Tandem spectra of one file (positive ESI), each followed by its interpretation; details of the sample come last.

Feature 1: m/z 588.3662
[79.0541 3]
[81.0704 1]
[84.0452 1]
[84.0795 1]
[86.0965 65] (C5H12N+)
[87.1006 3]
[91.0541 1]
[93.0688 2]
[95.0842 2]
[98.9848 3]
[104.1074 36] (C5H14NO+)
[105.0455 2]
[105.0710 3]
[115.0726 1]
[117.0750 2]
[125.0004 59]
[126.0057 2]
[129.0674 1]
[129.1021 1]
[131.0862 3]
[133.1021 2]
[136.0751 1]
[139.0796 1]
[143.0107 3]
[143.0849 3]
[163.0729 1]
[184.0739 100]
[185.0779 7]
[568.3306 1]
[570.3539 7] (C30H53NO7P+ (loss of H2O))
[571.3682 2]
[586.3477 3]
[588.3710 3] (precursor)
Call: Lipid PC 22:3 (C30H54NO8P, [M+H]+); chains and positions are not fixed. Confidence 0.92. tR 2.7 min.

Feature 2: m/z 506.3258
[79.0511 3]
[81.0693 2]
[83.0865 2]
[86.0966 42] (C5H12N+)
[87.0985 2]
[91.0551 2]
[95.0856 3]
[97.0634 2]
[98.9842 11] (H4O4P+)
[104.1068 24] (C5H14NO+)
[105.0716 2]
[107.0853 2]
[109.0029 1]
[109.1037 2]
[119.0859 5] (C9H11+)
[121.1019 1]
[125.0002 46]
[135.0798 1]
[143.0121 4]
[159.1195 1]
[184.0747 100]
[185.0749 5]
[186.0783 2]
[258.1120 2]
[363.2904 2]
[364.2948 1]
[365.3035 1]
[367.3224 2]
[488.3164 2]
[506.3249 17] (precursor)
Call: [M+H]+ of LPC 17:2, C25H48NO7P (rule-based lipid annotation). tR 2.8 min.

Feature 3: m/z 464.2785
[79.0539 71] (C6H7+)
[80.0533 15]
[81.0698 72] (C6H9+)
[82.0726 14]
[83.0841 16] (C6H11+)
[84.0798 12] (C5H10N+)
[86.0969 89] (C5H12N+)
[91.0545 29] (C7H7+)
[93.0701 39] (C7H9+)
[95.0860 77] (C7H11+)
[97.0650 21] (C6H9O+)
[98.9838 33] (H4O4P+)
[104.1083 83] (C5H14NO+)
[105.0693 16] (C8H9+)
[107.0884 42]
[109.0048 31] (C2H6O3P+)
[109.1029 22] (C8H13+)
[119.0597 15]
[119.0868 48] (C9H11+)
[120.0905 13]
[121.1024 16] (C9H13+)
[123.0827 15]
[125.0000 69]
[126.0337 31]
[135.0786 14]
[137.1336 15] (C10H17+)
[165.0426 11]
[182.0587 29]
[184.0754 100]
[235.1211 11]
[263.2414 18]
[292.2678 11]
[323.2635 46]
[324.2642 32] (C16H39NO3P+)
[337.2758 69] (C21H37O3+)
[461.3262 12]
Call: Precursor ion composition C22H43NO7P+; no structure assigned. tR 2.8 min.

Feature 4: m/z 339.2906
[77.0358 10]
[79.0545 20] (C6H7+)
[80.0596 12]
[81.0705 100] (C6H9+)
[83.0882 9]
[86.0960 9]
[92.0588 9]
[93.0686 24] (C7H9+)
[95.0854 43] (C7H11+)
[97.0652 14] (C6H9O+)
[97.1018 19] (C7H13+)
[98.0692 8]
[100.0019 9]
[105.0337 5] (C7H5O+)
[105.0720 9]
[107.0891 10]
[108.0515 11]
[121.1058 19]
[123.0853 19]
[130.0653 8]
[133.0894 10]
[135.1233 11]
[136.9314 10]
[149.1354 10]
[150.9917 8]
[163.0768 15]
[163.1394 11]
[165.1667 8]
[173.0939 9]
[178.1209 7]
[192.0878 8]
[192.1506 7]
[265.2522 10] (C18H33O+ (loss of C3H6O2))
[267.2055 7]
[316.8971 6]
[337.2772 20]
Call: The ion is C21H39O3+. Confidence 0.94. tR 3.0 min.

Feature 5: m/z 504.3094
[79.0545 67] (C6H7+)
[81.0701 100] (C6H9+)
[82.0739 9]
[83.0862 12] (C6H11+)
[86.0967 18] (C5H12N+)
[91.0543 65] (C7H7+)
[93.0701 58] (C7H9+)
[94.0747 11]
[95.0507 13] (C6H7O+)
[95.0856 72] (C7H11+)
[97.0663 12] (C6H9O+)
[97.1018 13] (C7H13+)
[98.0619 11] (C5H8NO+)
[98.9852 15] (H4O4P+)
[105.0469 25]
[105.0713 29] (C8H9+)
[107.0854 23] (C8H11+)
[108.0885 9]
[109.1017 18] (C8H13+)
[119.0874 16] (C9H11+)
[120.0925 9]
[121.1020 24] (C9H13+)
[129.0567 11]
[131.0869 10] (C10H11+)
[133.1010 7] (C10H13+)
[145.1027 11] (C11H13+)
[184.0754 35]
[271.2444 7] (C20H31+)
[332.2971 8] (C22H38NO+)
[361.2751 33] (C23H37O3+)
[362.2855 15] (C19H41NO3P+)
[363.2903 68] (C23H39O3+)
[364.2964 12]
[365.3043 39] (C23H41O3+)
[367.2902 20]
[504.3108 9] (precursor)
Call: The ion is C25H47NO7P+. Likely class: Glycerophospholipids. Confidence 0.94. tR 3.1 min.

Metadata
Organisms in the study include: Mus musculus, Trypanosoma cruzi
Mass spectrometer: maXis
Preparation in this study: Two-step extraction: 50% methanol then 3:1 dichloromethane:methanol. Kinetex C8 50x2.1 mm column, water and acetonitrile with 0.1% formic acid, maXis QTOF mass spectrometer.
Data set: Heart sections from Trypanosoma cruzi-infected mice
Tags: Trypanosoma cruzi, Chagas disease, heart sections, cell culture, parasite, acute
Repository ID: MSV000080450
